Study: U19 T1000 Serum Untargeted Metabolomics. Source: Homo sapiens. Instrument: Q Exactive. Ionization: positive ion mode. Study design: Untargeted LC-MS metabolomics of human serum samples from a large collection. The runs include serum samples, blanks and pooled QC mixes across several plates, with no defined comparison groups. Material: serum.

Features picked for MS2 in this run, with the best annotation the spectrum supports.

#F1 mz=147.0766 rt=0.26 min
peaks = [(84.0444,999,"C4H6NO+ (CH5NO2 lost)"),(84.0808,133),(100.0756,61),(101.0709,58,"C4H9N2O+ (CH2O2 lost)"),(102.0549,83,"C4H8NO2+ (CH3NO lost)"),(130.0500,811,"C5H8NO3+ (NH3 lost)"),(130.0864,59),(131.0533,47),(147.0765,52,"C5H11N2O3+ precursor")]
Interpretation: C5H10N2O3, seen as [M+H]+. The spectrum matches Glutamine, N=C(O)CCC(N)C(=O)O (MSI level 2).

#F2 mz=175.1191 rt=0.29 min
peaks = [(60.0560,688),(70.0654,999,"C4H8N+"),(72.0810,53,"C4H10N+"),(112.0758,47),(112.0869,76,"C5H10N3+ (CH5NO2 lost)"),(113.0710,180,"C5H9N2O+ (CH6N2O lost)"),(115.0867,72,"C5H11N2O+ (CH4N2O lost)"),(116.0707,632,"C5H10NO2+ (*CCCC(N)C(=O)O)"),(130.0977,245,"C5H12N3O+ (CH3NO lost)"),(158.0924,191,"C6H12N3O2+ (NH3 lost)"),(159.0764,281),(175.1191,788,"C6H15N4O2+ precursor")]
Interpretation: Arginine, C6H14N4O2, [M+H]+, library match (level 2). SMILES N=C(N)NCCCC(N)C(=O)O

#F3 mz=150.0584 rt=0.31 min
peaks = [(56.0500,887,"C3H6N+ (C2H6O2S lost)"),(61.0110,295,"C2H5S+ (C3H7NO2 lost)"),(62.9821,67),(74.0239,47,"C2H4NO2+ (C3H8S lost)"),(74.0603,79,"C3H8NO+ (C2H4OS lost)"),(82.0139,76),(82.9450,228),(84.0445,60,"C4H6NO+ (CH6OS lost)"),(86.0601,119),(86.9927,71),(87.0264,101,"C4H7S+ (CH5NO2 lost)"),(100.0244,255),(102.0550,310,"C4H8NO2+ (CH4S lost)"),(104.0529,999,"C4H10NS+ (CH2O2 lost)"),(105.0034,106),(105.0562,60),(110.0088,121),(118.0350,53),(120.0033,76),(128.0194,607),(133.0320,860,"C5H9O2S+ (NH3 lost)"),(134.0355,43),(150.0587,111,"C5H12NO2S+ precursor")]
Interpretation: Formula C5H11NO2S, ion [M+H]+. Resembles Methionine (NC(CCSC)C(=O)O) but not peak for peak; possibly an isomer.

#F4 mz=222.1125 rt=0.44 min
peaks = [(58.0655,542,"C3H8N+"),(59.0734,54),(60.0812,56,"C3H10N+"),(61.0400,113),(79.0543,61,"C6H7+"),(85.0285,24,"C4H5O2+"),(86.0964,25,"C5H12N+"),(91.0542,201,"C7H7+"),(93.0699,164,"C7H9+"),(97.0284,29,"C5H5O2+"),(113.9637,65),(118.0413,39),(119.0493,557,"C8H7O+"),(120.0527,54),(121.0650,134,"C8H9O+"),(131.9743,25),(135.0443,144,"C8H7O2+ (C4H9NO lost)"),(137.9643,44),(141.9587,44),(143.0342,24),(144.0657,36,"C6H10NO3+ (C6H6 lost)"),(145.0497,59),(149.1659,25),(155.9746,85),(156.9824,53),(159.9695,28),(163.0389,124,"C9H7O3+ (C3H9N lost)"),(164.9206,385),(165.0547,282,"C9H9O3+ (C3H7N lost)"),(177.9566,36),(178.1227,505,"C11H16NO+ (CO2 lost)"),(179.1261,49),(182.9625,30),(200.9728,83),(205.0531,32),(222.1124,999,"C12H16NO3+ precursor")]
Interpretation: Ion formula C12H16NO3+; adduct and structure open. (p = 1.00)

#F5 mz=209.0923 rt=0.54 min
peaks = [(74.0239,163,"C2H4NO2+"),(94.0651,999,"C6H8N+ (*c1ccccc1N)"),(95.0685,54),(99.0077,110,"C4H3O3+"),(118.0652,97,"C8H8N+ (C2H5NO3 lost)"),(120.0445,210,"C7H6NO+ (*C(=O)c1ccccc1N)"),(136.0759,422,"C8H10NO+ (*CC(=O)c1ccccc1N)"),(137.0793,49),(146.0602,651,"C9H8NO+ (CH5NO2 lost)"),(147.0635,67),(150.0551,321,"C8H8NO2+ (C2H5NO lost)"),(163.0866,64,"C9H11N2O+ (CH2O2 lost)"),(164.0706,99,"C9H10NO2+ (CH3NO lost)"),(174.0551,373,"C10H8NO2+ (H2O + NH3 lost)"),(192.0657,553,"C10H10NO3+ (NH3 lost)"),(193.0692,78)]
Interpretation: Neutral formula C10H12N2O3 ([M+H]+); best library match Kynurenine, SMILES Nc1ccccc1C(=O)CC(N)C(=O)O.

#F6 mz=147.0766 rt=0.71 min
peaks = [(60.0812,52,"C3H10N+ (C2HNO3 lost)"),(84.0445,999,"C4H6NO+ (CH5NO2 lost)"),(84.0809,557),(88.9526,220),(89.9398,45),(97.0076,45),(100.1119,64),(102.0551,142,"C4H8NO2+ (CH3NO lost)"),(102.0913,56),(107.9504,75),(123.9645,102),(125.9610,53),(130.0081,63),(130.0170,42),(130.0501,639,"C5H8NO3+ (NH3 lost)"),(130.0865,269),(130.9665,129)]
Interpretation: C5H10N2O3, seen as [M+H]+; assigned to Glutamine, NC(=O)CCC(N)C(=O)O. Class: Carboxylic acids and derivatives. (p = 0.95).
Possible structures for C5H10N2O3 [M+H]+ (probability): Glutamine, NC(=O)CCC(N)C(=O)O 95%; not listed 5%

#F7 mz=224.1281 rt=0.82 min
peaks = [(58.0656,105,"C3H8N+"),(60.0812,76,"C3H10N+"),(62.9156,14),(74.0967,30,"C4H12N+"),(79.0544,106,"C6H7+"),(91.0542,23,"C7H7+"),(91.8915,22),(93.0699,326,"C7H9+"),(94.0733,24),(104.9923,21),(108.0512,15),(113.9640,83),(114.9482,17),(116.8884,15),(119.0494,46,"C8H7O+"),(120.0526,19),(121.0649,143,"C8H9O+"),(122.0683,16),(137.9644,41),(141.9587,62),(155.9748,107),(156.9823,19),(159.1551,15),(159.9459,27),(159.9691,42),(164.9201,22),(165.0548,348,"C9H9O3+ (C3H9N lost)"),(166.0580,41),(177.9564,70),(179.1263,34),(182.9626,20),(198.2231,17),(200.9727,93),(224.1282,999,"C12H18NO3+ precursor")]
Interpretation: Ion formula C12H18NO3+; adduct and structure open. (p = 1.00)

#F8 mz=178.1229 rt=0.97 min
peaks = [(58.0656,200,"C3H8N+"),(75.0266,74),(88.0216,66),(91.0542,115,"C7H7+ (C4H9NO lost)"),(91.8917,60),(115.9794,72),(118.0650,103,"C8H8N+ (C3H8O lost)"),(119.0492,464,"C8H7O+ (C3H9N lost)"),(131.9746,221),(155.9747,65),(178.1228,999,"C11H16NO+ precursor")]
Interpretation: Ion formula C11H16NO+; adduct and structure open. (p = 0.99)
